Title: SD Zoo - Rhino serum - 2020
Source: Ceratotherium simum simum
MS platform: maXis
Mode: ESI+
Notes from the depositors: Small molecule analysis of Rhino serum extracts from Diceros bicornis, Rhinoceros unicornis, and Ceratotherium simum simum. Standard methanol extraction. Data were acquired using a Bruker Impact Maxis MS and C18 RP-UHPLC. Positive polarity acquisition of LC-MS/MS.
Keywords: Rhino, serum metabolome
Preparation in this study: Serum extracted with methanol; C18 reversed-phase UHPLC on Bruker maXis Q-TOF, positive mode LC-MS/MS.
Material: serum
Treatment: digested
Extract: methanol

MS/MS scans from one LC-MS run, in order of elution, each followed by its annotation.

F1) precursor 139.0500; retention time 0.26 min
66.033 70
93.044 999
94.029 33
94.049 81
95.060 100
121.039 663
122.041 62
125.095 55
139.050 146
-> C6H6N2O2, seen as [M+H]+. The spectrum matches Urocanic acid, O=C(O)C=Cc1cnc[nH]1 (MSI level 2).
Peak formulas, by exact mass: 66.033 C4H4N+; 93.044 C5H5N2+; 95.060 C5H7N2+; 121.039 C6H5N2O+; 139.050 precursor

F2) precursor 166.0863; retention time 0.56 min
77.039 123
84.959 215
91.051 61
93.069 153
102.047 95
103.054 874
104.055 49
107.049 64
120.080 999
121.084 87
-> Phenylalanine, C9H11NO2, [M+H]+, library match (level 2). SMILES NC(Cc1ccccc1)C(=O)O.
Peak formulas, by exact mass: 93.069 C7H9+ (*Cc1ccccc1); 103.054 C8H7+; 107.049 C7H7O+; 120.080 C8H10N+ phenylalanine immonium

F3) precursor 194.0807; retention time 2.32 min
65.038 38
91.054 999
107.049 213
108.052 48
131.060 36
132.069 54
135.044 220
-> Composition C10H12NO3+; not identified further.
Peak formulas, by exact mass: 91.054 C7H7+; 107.049 C7H7O+; 135.044 C8H7O2+

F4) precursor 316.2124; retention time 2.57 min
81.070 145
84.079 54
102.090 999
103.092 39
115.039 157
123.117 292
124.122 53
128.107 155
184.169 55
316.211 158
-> C16H30NO5+; most likely C16H29NO5 as [M+H]+. No structure assigned. Likely class: Fatty Acyls.
Peak formulas, by exact mass: 81.070 C6H9+; 102.090 C5H12NO+; 115.039 C5H7O3+; 123.117 C9H15+; 128.107 C7H14NO+; 184.169 C11H22NO+; 316.211 precursor
Chance of each structure for C16H29NO5 [M+H]+: COC(=O)CCC(=O)OCCN1C(C)(C)CC(O)CC1(C)C, p=0.11; CC1(C)CC(OC(=O)CCCC(=O)O)CC(C)(C)N1CCO (in silico), p=0.03; COC(=O)CCC(=O)OC1CC(C)(C)N(CCO)C(C)(C)C1 (in silico), p=0.03; not listed, p=0.83

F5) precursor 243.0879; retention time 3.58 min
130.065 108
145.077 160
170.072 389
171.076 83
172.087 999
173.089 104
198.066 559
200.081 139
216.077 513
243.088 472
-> [M+H]+, C12H10N4O2, Cc1cc2nc3nc(O)nc(O)c3nc2cc1C, lumichrome [level 2].
Peak formulas, by exact mass: 130.065 C9H8N+; 172.087 C10H10N3+; 198.066 C11H8N3O+; 200.081 C11H10N3O+; 216.077 C11H10N3O2+; 243.088 precursor

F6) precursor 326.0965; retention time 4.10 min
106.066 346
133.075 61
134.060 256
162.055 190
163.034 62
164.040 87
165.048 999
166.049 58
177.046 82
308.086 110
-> C17H16N3O2S+; most likely C17H15N3O2S as [M+H]+. No structure assigned.
Peak formulas, by exact mass: 106.066 C7H8N+; 134.060 C8H8NO+; 162.055 C9H8NO2+; 165.048 C8H9N2S+

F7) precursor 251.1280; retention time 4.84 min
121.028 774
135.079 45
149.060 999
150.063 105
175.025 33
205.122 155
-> C14H19O4+; most likely C14H18O4 as [M+H]+. No structure assigned. Likely class: Organooxygen compounds.
Peak formulas, by exact mass: 121.028 C7H5O2+; 149.060 C9H9O2+; 205.122 C13H17O2+

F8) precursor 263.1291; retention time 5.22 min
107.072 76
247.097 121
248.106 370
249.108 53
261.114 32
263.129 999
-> Ion C16H15N4+; neutral C16H14N4, RDBE 12; structure open.
Peak formulas, by exact mass: 247.097 C15H11N4+; 248.106 C15H12N4+•; 263.129 precursor

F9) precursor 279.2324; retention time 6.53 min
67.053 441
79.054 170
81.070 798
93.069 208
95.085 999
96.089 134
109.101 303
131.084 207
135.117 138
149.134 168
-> Composition C18H31O2+; not identified further. Likely class: Fatty Acyls.
Peak formulas, by exact mass: 67.053 C5H7+; 79.054 C6H7+; 81.070 C6H9+; 93.069 C7H9+; 95.085 C7H11+; 109.101 C8H13+; 131.084 C10H11+; 135.117 C10H15+

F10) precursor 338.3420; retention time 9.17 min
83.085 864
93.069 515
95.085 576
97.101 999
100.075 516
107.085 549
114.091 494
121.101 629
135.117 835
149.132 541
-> Composition C22H44NO+; not identified further.
Peak formulas, by exact mass: 83.085 C6H11+; 93.069 C7H9+; 95.085 C7H11+; 97.101 C7H13+; 100.075 C5H10NO+; 107.085 C8H11+; 114.091 C6H12NO+; 121.101 C9H13+; 135.117 C10H15+; 149.132 C11H17+

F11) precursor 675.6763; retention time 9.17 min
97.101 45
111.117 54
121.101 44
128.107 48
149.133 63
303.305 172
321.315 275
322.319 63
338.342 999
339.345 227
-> Composition C44H87N2O2+; not identified further. Likely class: Fatty Acyls.
Peak formulas, by exact mass: 97.101 C7H13+; 111.117 C8H15+; 121.101 C9H13+; 128.107 C7H14NO+; 149.133 C11H17+; 303.305 C22H39+; 321.315 C22H41O+; 338.342 C22H44NO+

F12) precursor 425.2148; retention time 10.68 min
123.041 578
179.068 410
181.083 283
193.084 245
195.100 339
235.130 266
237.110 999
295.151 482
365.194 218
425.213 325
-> C20H34NaO8+; most likely C20H34O8 as [M+Na]+. No structure assigned.
Peak formulas, by exact mass: 123.041 C5H8NaO2+; 179.068 C8H12NaO3+; 181.083 C8H14NaO3+; 193.084 C9H14NaO3+; 235.130 C12H20NaO3+; 237.110 C11H18NaO4+; 295.151 C14H24NaO5+; 425.213 precursor
